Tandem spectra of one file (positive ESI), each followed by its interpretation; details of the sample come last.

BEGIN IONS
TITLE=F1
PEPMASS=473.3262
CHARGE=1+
95.0848 23 C7H11+
107.0849 19 C8H11+
119.0838 33 C9H11+
131.0835 18 C10H11+
133.0987 37
135.1152 29 C10H15+
145.0997 47 C11H13+
147.1155 34 C11H15+
149.0945 100 C10H13O+
149.1309 24 C11H17+
157.0995 20 C12H13+
159.1151 75 C12H15+
161.1303 44 C12H17+
163.1469 30 C12H19+
173.1314 63 C13H17+
175.1464 42 C13H19+
177.1639 19
183.1159 18
185.1312 51 C14H17+
187.1470 85 C14H19+
188.1496 18
189.1607 20 C14H21+
191.1415 35 C13H19O+
193.1553 21
199.1466 47 C15H19+
201.1635 34
203.1417 23 C14H19O+
205.1576 29 C14H21O+
231.1365 47
233.1514 46 C15H21O2+
245.1526 26
247.1698 21
409.3109 18
427.3195 28
437.3015 28 C29H41O3+ loss of 2 H2O
455.3154 28
END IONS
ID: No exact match. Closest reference: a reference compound, C=C(C)C1CCC2(C(=O)O)CCC3(C)C(CCC4C5(C)CCC(=O)C(C)(C)C5C(O)CC43C)C12 ([M+H]+ 471.3469), shifted by +1.9793 (+O -CH2). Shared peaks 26, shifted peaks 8. Ion C29H45O5+, neutral C29H44O5. The formula is firmer than the structure. RT 5.2 min.

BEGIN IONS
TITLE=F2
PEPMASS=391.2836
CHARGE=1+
93.0688 8 C7H9+
95.0850 8 C7H11+
105.0677 7 C8H9+
107.0851 12 C8H11+
109.1002 9 C8H13+
119.0846 15 C9H11+
121.1001 9 C9H13+
131.0838 8 C10H11+
133.0995 12 C10H13+
135.1151 9 C10H15+
145.0994 75 C11H13+
146.1026 14
147.1157 24 C11H15+
149.1318 22 C11H17+
157.0991 7 C12H13+
159.1146 14 C12H15+
161.1305 14 C12H17+
173.1317 11 C13H17+
185.1312 16 C14H17+
187.1472 13 C14H19+
199.1469 40 C15H19+
201.1621 20 C15H21+
209.1312 9 C16H17+
213.1618 21 C16H21+
214.1656 7
215.1776 24 C16H23+
227.1409 8
227.1781 12 C17H23+
245.1517 9 C16H21O2+
309.2560 100 C23H33+ loss of CH6O4
310.2596 26
319.2396 9 C24H31+ loss of H8O4
327.2685 11
337.2520 17
355.2619 40 C24H35O2+ loss of 2 H2O
356.2630 14
END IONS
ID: Level 2: 12-Ketolithocholic acid | C24H38O4 | [M+H]+ | CC12C(=O)CC3C(CCC4CC(O)CCC43C)C1CCC2C(C)CCC(=O)O Stereochemistry is not determined. Compound class: Lipids and lipid-like molecules / Steroids and steroid derivatives. RT 5.7 min.

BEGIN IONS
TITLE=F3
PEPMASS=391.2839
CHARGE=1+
81.0700 9 C6H9+
95.0848 8 C7H11+
105.0683 20 C8H9+
107.0837 11 C8H11+
119.0843 10 C9H11+
121.0991 6 C9H13+
131.0848 8 C10H11+
133.0997 22 C10H13+
135.1151 20 C10H15+
145.0995 16 C11H13+
147.1152 20 C11H15+
149.1301 8 C11H17+
157.0994 6 C12H13+
159.1155 80 C12H15+
160.1181 11
161.1315 23 C12H17+
163.1458 6 C12H19+
173.1314 21 C13H17+
175.1469 9 C13H19+
181.1195 6 C11H17O2+
185.1291 9
187.1478 8 C14H19+
193.1202 11 C12H17O2+
195.1358 7 C12H19O2+
199.1446 14
207.1363 6 C13H19O2+
213.1615 19 C16H21+
227.1776 8 C17H23+
235.1645 6
241.1943 7 C18H25+
301.2151 6 C20H29O2+ loss of C4H10O2
319.2433 7
337.2523 16
355.2619 100 C24H35O2+ loss of 2 H2O
356.2646 25
373.2722 17 C24H37O3+ loss of H2O
END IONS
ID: cholic acid, CC(CCC(=O)O)C1CCC2C3C(O)CC4CC(O)CCC4(C)C3CC(O)C12C or a close isomer (C24H40O5, [M+H-H2O]+). Class: Steroids and steroid derivatives. (p = 0.94). RT 5.5 min.
Structure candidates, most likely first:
3alpha,12alpha-Dihydroxy-5beta-chol-8-en-24-oic Acid, CC(CCC(=O)O)C1CCC2C3=C(CC(O)C21C)C1(C)CCC(O)CC1CC3 as [M+H]+: 0.16
cholic acid, CC(CCC(=O)O)C1CCC2C3C(O)CC4CC(O)CCC4(C)C3CC(O)C12C as [M+H-H2O]+: 0.10
avicholic acid, CC(CCC(=O)O)C1C(O)CC2C3C(O)CC4CC(O)CCC4(C)C3CCC21C as [M+H-H2O]+: 0.03
other: 0.71

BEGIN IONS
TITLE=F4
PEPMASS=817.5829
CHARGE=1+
105.0678 2
147.1161 3
159.1161 6 C12H15+
161.1322 3
173.1312 2
175.1466 3
185.1307 2
207.1364 2
247.1683 2
319.2386 3
337.2514 12 C24H33O+
338.2528 2
343.2618 5 C23H35O2+
353.2468 3
355.2621 100 C24H35O2+
356.2650 26
373.2726 70 C24H37O3+
374.2758 19
375.2791 3
391.2829 23 C24H39O4+
392.2887 7
END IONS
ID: Composition C48H81O10+; not identified further. Class: Steroids and steroid derivatives. (p = 1.00). RT 5.0 min.
Structure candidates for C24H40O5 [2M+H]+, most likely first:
cholic acid, CC(CCC(=O)O)C1CCC2C3C(O)CC4CC(O)CCC4(C)C3CC(O)C12C: 0.30
other: 0.70

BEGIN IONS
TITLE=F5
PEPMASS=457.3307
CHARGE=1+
95.0850 32 C7H11+
107.0843 28 C8H11+
109.1001 17 C8H13+
119.0845 41 C9H11+
121.0992 25 C9H13+
133.0992 46 C10H13+
135.1151 23 C10H15+
145.0999 30 C11H13+
147.1151 56 C11H15+
149.1315 19 C11H17+
159.1159 42 C12H15+
161.1310 54 C12H17+
163.1468 37 C12H19+
171.1153 41 C13H15+
173.1308 58 C13H17+
175.1467 62 C13H19+
185.1305 36 C14H17+
187.1468 100 C14H19+
189.1626 53 C14H21+
193.1557 22 C13H21O+
199.1466 36 C15H19+
201.1618 47 C15H21+
203.1779 20 C15H23+
205.1571 19 C14H21O+
207.1740 16
217.1206 20
219.1355 19
227.1788 56
231.1366 21
233.1521 58
245.1523 19
259.1679 23
273.1828 37
393.3144 24 C28H41O+ loss of CH2O2 + H2O
421.3090 38 C29H41O2+ loss of 2 H2O
439.3196 57 C29H43O3+ loss of H2O
END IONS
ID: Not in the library, but it fragments like a known compound (C=C(C)C1CCC2(C(=O)O)CCC3(C)C(CCC4C5(C)CCC(=O)C(C)(C)C5C(O)CC43C)C12) offset by -14.0157 = -CH2. 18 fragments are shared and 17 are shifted. That gives C29H44O4 ([M+H]+). The link is tentative. RT 5.2 min.

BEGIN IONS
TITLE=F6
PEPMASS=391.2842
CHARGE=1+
93.0662 8
95.0848 11 C7H11+
105.0689 16 C8H9+
107.0855 11 C8H11+
119.0831 22
121.1005 19 C9H13+
123.0787 9 C8H11O+
133.0999 22 C10H13+
135.1151 16 C10H15+
145.0998 33 C11H13+
147.1151 51 C11H15+
159.1163 57 C12H15+
161.1300 27 C12H17+
162.1351 11
171.1154 12 C13H15+
173.1304 16 C13H17+
175.1461 16 C13H19+
185.1352 12
187.1479 19
195.1359 13 C12H19O2+
199.1457 20 C15H19+
201.1275 9
201.1629 36 C15H21+
207.1325 9
213.1615 22 C16H21+
215.1779 32 C16H23+
223.1463 8
227.1788 14 C17H23+
309.2578 35
319.2388 10 C24H31+ loss of H8O4
320.2457 11 C24H32+•
327.2640 28 C23H35O+ loss of CH2O2 + H2O
337.2521 24
355.2613 100 C24H35O2+ loss of 2 H2O
356.2649 25
373.2715 31 C24H37O3+ loss of H2O
END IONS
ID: C24H39O4+; most likely C24H38O4 as [M+H]+. No structure assigned. Class: Steroids and steroid derivatives. (p = 0.78). RT 5.5 min.
Structure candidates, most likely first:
CC(CCC(=O)O)C1CCC2C3CC(=O)C4CC(O)CCC4(C)C3CCC12C as [M+H]+: 0.16
3beta,7beta-Dihydroxychol-5-en-24-oic Acid, CC(CCC(=O)O)C1CCC2C3C(O)C=C4CC(O)CCC4(C)C3CCC12C as [M+H]+: 0.06
Muricholic acid, CC(CCC(=O)O)C1CCC2C3C(O)C(O)C4CC(O)CCC4(C)C3CCC12C as [M+H-H2O]+: 0.04
12alpha-hydroxy-3-oxo-5beta-cholan-24-oate, CC(CCC(=O)O)C1CCC2C3CCC4CC(=O)CCC4(C)C3CC(O)C12C as [M+H]+: 0.04
other: 0.70

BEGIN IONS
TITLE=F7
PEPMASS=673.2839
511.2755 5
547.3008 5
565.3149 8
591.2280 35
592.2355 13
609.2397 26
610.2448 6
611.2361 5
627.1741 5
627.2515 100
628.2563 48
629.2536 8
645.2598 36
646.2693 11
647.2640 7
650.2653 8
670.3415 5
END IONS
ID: No annotation. RT 4.7 min.

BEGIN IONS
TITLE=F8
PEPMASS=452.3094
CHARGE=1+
95.0611 4
110.0708 31 C5H8N3+
111.0730 5
112.0855 6 C5H10N3+
145.1020 5
147.1157 4
156.0755 36 C6H10N3O2+
406.3051 26 C23H40N3O3+ loss of CH2O2
407.3024 11
408.3158 7
452.3116 100 C24H42N3O5+ (precursor)
END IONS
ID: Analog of *NC(Cc1ncc[nH]1)C(=O)O with * = one 18:2 acyl chain; mass difference +34.0055, +H2O2. 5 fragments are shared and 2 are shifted. Likely C24H41N3O5, observed as [M+H]+. Likely change: two hydroxyls across a double bond. Treat the relationship as a lead only. RT 4.3 min.

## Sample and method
Source: Mus musculus
Instrument: maXis
Preparation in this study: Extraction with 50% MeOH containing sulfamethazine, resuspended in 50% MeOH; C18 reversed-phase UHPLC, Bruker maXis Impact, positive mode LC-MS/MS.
Latitude and longitude as deposited: 34.15 N, 118.14 W
Time: post-injection day 9
Genotype: ChAT-Cre
Method: C18 UHPLC maXis positive
Treatment: DREADD stimulation
Material: fecal pellet
Extract: 50% methanol
Title: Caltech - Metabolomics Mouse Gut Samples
